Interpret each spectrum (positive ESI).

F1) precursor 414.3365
mz: 114.091, y: 27, id: C6H12NO+
mz: 157.101, y: 25, id: C12H13+
mz: 159.116, y: 20, id: C12H15+
mz: 161.132, y: 73, id: C12H17+
mz: 253.194, y: 88, id: C19H25+
mz: 255.211, y: 67, id: C19H27+
mz: 271.205, y: 77, id: C19H27O+
mz: 273.221, y: 141, id: C19H29O+
mz: 274.224, y: 19
mz: 396.325, y: 79, id: C27H42NO+
mz: 397.326, y: 29
mz: 398.341, y: 102
mz: 399.342, y: 23
mz: 414.336, y: 999, id: precursor
Composition C27H44NO2+; not identified further. Possibly formed in the source. Observed at 3.4 min.

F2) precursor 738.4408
mz: 127.038, y: 68, id: C6H7O3+
mz: 135.117, y: 41, id: C10H15+
mz: 142.123, y: 49, id: C8H16NO+
mz: 145.049, y: 112, id: C6H9O4+
mz: 161.133, y: 41, id: C12H17+
mz: 163.059, y: 43, id: C6H11O5+
mz: 255.210, y: 342, id: C19H27+
mz: 256.214, y: 39
mz: 273.220, y: 56, id: C19H29O+
mz: 396.325, y: 122, id: C27H42NO+
mz: 397.329, y: 33
mz: 414.335, y: 82, id: C27H44NO2+
mz: 415.337, y: 47
mz: 738.440, y: 999, id: precursor
Ion C39H64NO12+, likely [M+H]+ of C39H63NO12; structure open. Observed at 3.3 min.

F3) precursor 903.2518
mz: 97.027, y: 64
mz: 145.028, y: 87, id: C9H5O2+
mz: 167.032, y: 127
mz: 177.054, y: 515, id: C10H9O3+
mz: 178.058, y: 97
mz: 189.088, y: 43
mz: 207.065, y: 43, id: C11H11O4+
mz: 217.085, y: 59, id: C13H13O3+
mz: 227.071, y: 77, id: C14H11O3+
mz: 245.078, y: 105
mz: 273.074, y: 40, id: C15H13O5+
mz: 287.054, y: 999, id: C15H11O6+
mz: 288.057, y: 167
mz: 291.082, y: 125
Composition C42H47O22+; not identified further. Class: Flavonoids. Observed at 3.3 min.

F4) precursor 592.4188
mz: 138.129, y: 46
mz: 140.147, y: 34
mz: 147.116, y: 37, id: C11H15+
mz: 161.132, y: 41, id: C12H17+
mz: 255.209, y: 78, id: C19H27+
mz: 273.222, y: 39, id: C19H29O+
mz: 574.407, y: 127, id: C34H56NO6+
mz: 575.413, y: 54
mz: 590.393, y: 45
mz: 592.419, y: 999, id: precursor
Composition C34H58NO7+; not identified further. Observed at 3.7 min.
Candidates for C34H57NO7 [M+H]+, with the chance of each: CC1CCC2(NC1)OC1CC3C4CCC5CC(OCC6OC(CO)C(O)C(O)C6O)CCC5(C)C4CCC3(C)C1C2C (in silico), p=10% | CC1CCC2(OC3CC4C5CCC6CC(OC7OC(CO)C(O)C(O)C7O)CCC6(C)C5CCC4(C)C3C2C)N(C)C1 (in silico), p=9% | not listed, p=81%

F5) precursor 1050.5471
mz: 115.039, y: 123, id: C5H7O3+
mz: 145.049, y: 383, id: C6H9O4+
mz: 161.130, y: 174
mz: 163.059, y: 262, id: C6H11O5+
mz: 255.211, y: 502, id: C19H27+
mz: 273.219, y: 310, id: C19H29O+
mz: 396.324, y: 85, id: C27H42NO+
mz: 414.336, y: 166, id: C27H44NO2+
mz: 576.388, y: 165
mz: 577.387, y: 90
mz: 594.392, y: 86
mz: 1032.536, y: 999, id: C50H82NO21+
mz: 1033.542, y: 488
mz: 1034.542, y: 232
Ion C50H84NO22+, likely [M+H]+ of C50H83NO22; structure open. Observed at 3.0 min.
Candidates for C50H83NO22 [M+H]+, with the chance of each: Lycoperoside H, CC1CNC2C(C)C3C(CC4C5CCC6CC(OC7OC(CO)C(OC8OC(CO)C(O)C(OC9OCC(O)C(O)C9O)C8OC8OC(CO)C(O)C(O)C8O)C(O)C7O)CCC6(C)C5CCC43C)OC2(O)C1, p=18% | CC1CNC2(OC3CC4C5CCC6CC(OC7OC(CO)C(OC8OC(CO)C(O)C(OC9OCC(O)C(O)C9O)C8OC8OC(CO)C(O)C(O)C8O)C(O)C7O)CCC6(C)C5CCC4(C)C3C2C)C(O)C1 (in silico), p=15% | not listed, p=67%

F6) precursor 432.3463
mz: 112.076, y: 31
mz: 161.132, y: 45, id: C12H17+
mz: 255.209, y: 53, id: C19H27+
mz: 256.211, y: 23
mz: 273.221, y: 243, id: C19H29O+
mz: 274.224, y: 52
mz: 385.311, y: 26
mz: 414.336, y: 999, id: C27H44NO2+
mz: 415.337, y: 307
mz: 416.340, y: 41
mz: 432.345, y: 107, id: precursor
Composition C27H46NO3+; not identified further. Possibly formed in the source. Observed at 3.0 min.

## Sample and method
Source: Solanum lycopersicum
MS platform: maXis
Preparation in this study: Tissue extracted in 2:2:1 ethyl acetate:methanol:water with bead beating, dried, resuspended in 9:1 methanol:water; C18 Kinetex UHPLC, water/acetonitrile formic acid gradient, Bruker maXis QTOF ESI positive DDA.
Run details: material: stem; method: maXis QTOF, C18, positive mode
Dataset: 3D Nightshade MaXis
